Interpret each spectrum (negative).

Spectrum(spectrumId="S1", selectedIonMz=784.6261, chargeState="1-", msms=[(140.012, 2), (281.250, 100, "C18H33O2-"), (309.281, 4, "C20H37O2-"), (337.313, 36, "C22H41O2-"), (365.344, 6, "C24H45O2-"), (464.315, 3), (502.367, 3), (520.383, 5), (784.629, 22, "precursor")])
ID: Likely formula C45H88NO7P ([M-H]-, ion C45H87NO7P-). Observed at 884 s. Collision energy 25.

Spectrum(spectrumId="S2", selectedIonMz=830.5957, chargeState="1-", msms=[(255.233, 10), (281.250, 100, "C18H33O2-"), (426.222, 6, "C25H33NO3P-"), (453.302, 8, "C29H41O4-"), (543.836, 7), (770.571, 22, "C43H81NO8P- (loss of C2H4O2)")])
ID: phosphatidylcholine; PC 18:1_18:1; C44H84NO8P; [M+HCOO]-. Observed at 878 s. Collision energy 25.

Spectrum(spectrumId="S3", selectedIonMz=694.6382, chargeState="1-", msms=[(113.881, 4), (365.344, 4, "C24H45O2-"), (385.996, 4), (390.373, 6), (648.633, 100, "C42H82NO3- (loss of CH2O2)")])
ID: Ion formula C43H84NO5-; adduct and structure open. Likely class: Sphingolipids. Observed at 880 s. Collision energy 25.

Spectrum(spectrumId="S4", selectedIonMz=830.5954, chargeState="1-", msms=[(102.951, 7), (168.043, 10, "C4H11NO4P-"), (198.821, 9), (255.234, 54, "C16H31O2-"), (279.233, 9, "C18H31O2-"), (281.250, 100, "C18H33O2-"), (367.361, 19), (639.779, 8), (770.575, 24, "C43H81NO8P- (loss of C2H4O2)")])
ID: Lipid: PC 18:1_18:1 (C44H84NO8P, [M+HCOO]-). Observed at 892 s. Collision energy 25.

Spectrum(spectrumId="S5", selectedIonMz=942.7219, chargeState="1-", msms=[(112.985, 7), (168.043, 3), (281.250, 100, "C18H33O2-"), (309.282, 3), (391.360, 2), (393.376, 30, "C26H49O2-"), (618.451, 4, "C33H65NO7P-"), (882.699, 33, "C51H97NO8P- (loss of C2H4O2)")])
ID: Head-group and chain ions give phosphatidylcholine: PC 18:1_26:1, C52H100NO8P, [M+HCOO]-. Chain lengths come from the fragments; sn-positions and double-bond positions are open. Observed at 881 s. Collision energy 25.

Spectrum(spectrumId="S6", selectedIonMz=712.6496, chargeState="1-", msms=[(164.835, 4), (189.801, 4), (267.234, 14, "C17H31O2-"), (297.773, 4), (301.945, 5), (304.918, 8), (366.379, 4), (367.360, 11, "C24H47O2-"), (392.391, 4, "C26H50NO-"), (410.400, 18), (415.867, 4), (422.404, 15), (614.682, 4), (666.642, 100, "C42H84NO4- (loss of CH2O2)")])
ID: Ion formula C43H86NO6-; adduct and structure open. Observed at 880 s. Collision energy 25.

Spectrum(spectrumId="S7", selectedIonMz=916.7057, chargeState="1-", msms=[(168.043, 2), (255.234, 12, "C16H31O2-"), (281.250, 100, "C18H33O2-"), (365.344, 5, "C24H45O2-"), (367.360, 31, "C24H47O2-"), (393.376, 8, "C26H49O2-"), (592.440, 4), (856.684, 39, "C49H95NO8P- (loss of C2H4O2)")])
ID: Level 3: PC 18:1_24:0 | C50H98NO8P | [M+HCOO]-. Observed at 885 s. Collision energy 25.

Spectrum(spectrumId="S8", selectedIonMz=859.6952, chargeState="1-", msms=[(78.958, 8), (88.989, 2), (168.043, 21, "C4H11NO4P-"), (246.237, 2), (281.251, 2), (282.253, 4), (301.904, 4), (574.130, 3), (799.674, 100, "C46H92N2O6P- (loss of C2H4O2)"), (854.990, 2), (859.707, 3)])
ID: Lipid: SM 42:1;O2 (C47H95N2O6P, [M+HCOO]-). Observed at 888 s. Collision energy 25.

Spectrum(spectrumId="S9", selectedIonMz=293.1772, chargeState="1-", msms=[(86.963, 7), (89.024, 52), (112.985, 10), (156.895, 11), (157.000, 11), (157.012, 58), (220.148, 18, "C14H20O2-•"), (221.155, 58, "C14H21O2- (loss of C3H4O2)"), (236.106, 100, "C13H16O4-•"), (277.062, 8), (293.181, 33)])
ID: Likely formula C17H26O4 ([M-H]-, ion C17H25O4-). Observed at 895 s. Collision energy 25.

Spectrum(spectrumId="S10", selectedIonMz=648.6333, chargeState="1-", msms=[(141.016, 3), (237.223, 17, "C16H29O-"), (263.239, 17, "C18H31O-"), (266.250, 5, "C17H32NO-"), (343.700, 3), (349.349, 11, "C24H45O-"), (366.377, 15), (367.359, 10, "C24H47O2-"), (392.392, 50, "C26H50NO-"), (408.387, 8, "C26H50NO2-"), (555.618, 3), (600.606, 4), (616.608, 5), (618.622, 13), (648.633, 100, "precursor")])
ID: Level 3: C42H83NO3 | [M-H]- | Cer 42:1;O2 or isomer. Only the total of carbons and double bonds is known. Belongs to ceramide. Observed at 897 s. Collision energy 25.

Spectrum(spectrumId="S11", selectedIonMz=648.6323, chargeState="1-", msms=[(329.277, 4), (347.333, 6, "C24H43O-"), (365.344, 14, "C24H45O2-"), (390.375, 22, "C26H48NO-"), (392.393, 17), (406.367, 6), (600.615, 11), (648.633, 100, "precursor")])
ID: Likely formula C42H83NO3 ([M-H]-, ion C42H82NO3-). Likely class: Sphingolipids. Observed at 883 s. Collision energy 25.

Spectrum(spectrumId="S12", selectedIonMz=887.7270, chargeState="1-", msms=[(78.958, 7), (168.043, 22, "C4H11NO4P-"), (827.705, 100, "C48H96N2O6P- (loss of C2H4O2)")])
ID: Lipid SM 44:1;O2 (C49H99N2O6P, [M+HCOO]-); chains and positions are not fixed. Observed at 895 s. Collision energy 25.

Spectrum(spectrumId="S13", selectedIonMz=668.6227, chargeState="1-", msms=[(83.960, 10), (217.265, 12), (364.361, 14, "C24H46NO-"), (456.376, 12), (590.571, 13), (622.616, 100, "C40H80NO3- (loss of CH2O2)")])
ID: Ion formula C41H82NO5-; adduct and structure open. Likely class: Sphingolipids. Observed at 882 s. Collision energy 25.

Spectrum(spectrumId="S14", selectedIonMz=293.1771, chargeState="1-", msms=[(89.024, 41), (91.045, 7), (156.895, 12), (156.999, 9), (157.012, 37), (205.967, 7), (220.147, 14, "C14H20O2-•"), (221.155, 81, "C14H21O2- (loss of C3H4O2)"), (236.106, 100, "C13H16O4-•"), (236.131, 7), (250.923, 9), (293.180, 30, "precursor")])
ID: Likely formula C17H26O4 ([M-H]-, ion C17H25O4-). Observed at 887 s. Collision energy 25.

Spectrum(spectrumId="S15", selectedIonMz=938.6961, chargeState="1-", msms=[(112.985, 100, "C2F3O2-"), (194.923, 5), (454.187, 6, "C23H27F3NO5-"), (564.283, 5)])
ID: Ion formula C51H95F3NO10-; adduct and structure open. This ion alone may not settle the call. Observed at 877 s. Collision energy 25.

Spectrum(spectrumId="S16", selectedIonMz=916.7062, chargeState="1-", msms=[(112.985, 13), (224.070, 4, "C7H15NO5P-"), (248.918, 4), (255.234, 100, "C16H31O2-"), (281.249, 7, "C18H33O2-"), (283.266, 7, "C18H35O2-"), (320.054, 4), (365.345, 10, "C24H45O2-"), (393.375, 70, "C26H49O2-"), (618.452, 5, "C33H65NO7P-"), (640.175, 4), (856.680, 54)])
ID: phosphatidylcholine; PC 16:0_26:1; C50H98NO8P; [M+HCOO]-. Observed at 878 s. Collision energy 25.

Spectrum(spectrumId="S17", selectedIonMz=916.7059, chargeState="1-", msms=[(168.043, 3), (215.990, 2), (253.218, 26, "C16H29O2-"), (255.233, 3), (278.788, 2), (281.250, 100, "C18H33O2-"), (367.360, 31, "C24H47O2-"), (393.377, 2), (395.392, 8), (592.437, 3), (856.684, 45, "C49H95NO8P- (loss of C2H4O2)")])
ID: Level 3: PC 18:1_24:0 | C50H98NO8P | [M+HCOO]-. Chain lengths come from the fragments; sn-positions and double-bond positions are open. Observed at 898 s. Collision energy 25.

Spectrum(spectrumId="S18", selectedIonMz=680.6230, chargeState="1-", msms=[(102.909, 3), (131.095, 4), (237.223, 5, "C16H29O-"), (378.376, 17), (392.391, 9, "C26H50NO-"), (498.161, 5), (604.606, 6, "C40H78NO2- (loss of C2H4O3)"), (634.437, 5), (634.618, 100, "C41H80NO3- (loss of CH2O2)")])
ID: Ion formula C42H82NO5-; adduct and structure open. Observed at 885 s. Collision energy 25.

Spectrum(spectrumId="S19", selectedIonMz=942.7225, chargeState="1-", msms=[(112.985, 8), (157.025, 3), (168.043, 3), (169.023, 2), (253.218, 5, "C16H29O2-"), (281.250, 100, "C18H33O2-"), (301.904, 2), (342.967, 3), (367.362, 3), (393.376, 34), (415.873, 2), (604.184, 3), (875.973, 2), (882.701, 30, "C51H97NO8P- (loss of C2H4O2)")])
ID: PC 18:1_26:1, C52H100NO8P, [M+HCOO]-; phosphatidylcholine by its class-specific fragments. Chain lengths come from the fragments; sn-positions and double-bond positions are open. Observed at 894 s. Collision energy 25.

Spectrum(spectrumId="S20", selectedIonMz=859.6952, chargeState="1-", msms=[(78.958, 7), (168.043, 20, "C4H11NO4P-"), (282.253, 3), (304.171, 4), (377.289, 3), (378.656, 3), (799.673, 100, "C46H92N2O6P- (loss of C2H4O2)")])
ID: Fragments are those of a sphingomyelin. Mass fits SM 42:1;O2, C47H95N2O6P, as [M+HCOO]-. Only the total of carbons and double bonds is known. Observed at 896 s. Collision energy 25.

Spectrum(spectrumId="S21", selectedIonMz=890.6894, chargeState="1-", msms=[(125.072, 4), (138.938, 3), (255.234, 100, "C16H31O2-"), (367.360, 43, "C24H47O2-"), (592.437, 5, "C31H63NO7P-"), (771.654, 4), (830.665, 35, "C47H93NO8P- (loss of C2H4O2)")])
ID: Fragments are those of a phosphatidylcholine. Mass fits PC 16:0_24:0, C48H96NO8P, as [M+HCOO]-. The spectrum gives chain length, not branching or attachment site. Observed at 881 s. Collision energy 25.

Spectrum(spectrumId="S22", selectedIonMz=1046.7775, chargeState="1-", msms=[(85.029, 11, "C4H5O2-"), (89.024, 67), (101.024, 61, "C4H5O3-"), (102.956, 9), (113.024, 38, "C5H5O3-"), (119.034, 22), (143.035, 16, "C6H7O4-"), (161.046, 16, "C6H9O5-"), (174.956, 18), (179.056, 31, "C6H11O6-"), (380.116, 8, "C21H18NO6-"), (490.147, 10), (676.665, 29, "C44H86NO3-"), (835.026, 9), (837.391, 8), (838.712, 22), (1000.771, 100, "C56H106NO13- (loss of CH2O2)")])
ID: Ion formula C57H108NO15-; adduct and structure open. Likely class: Sphingolipids. Observed at 878 s. Collision energy 25.

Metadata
Species: Homo sapiens
Instrument: ABI Sciex 6600 TripleTOF
Study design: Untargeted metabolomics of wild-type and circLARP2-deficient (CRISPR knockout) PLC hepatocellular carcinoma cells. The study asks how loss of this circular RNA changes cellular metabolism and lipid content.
Sample: strain: PLC/PRF/5 (PLC) hepatocellular carcinoma cell line; genotype: wild type; material: Cultured cells; chromatography: HILIC; ACQUITY UPLC BEH Amide (100 x 2.1mm,1.7um)
Dataset: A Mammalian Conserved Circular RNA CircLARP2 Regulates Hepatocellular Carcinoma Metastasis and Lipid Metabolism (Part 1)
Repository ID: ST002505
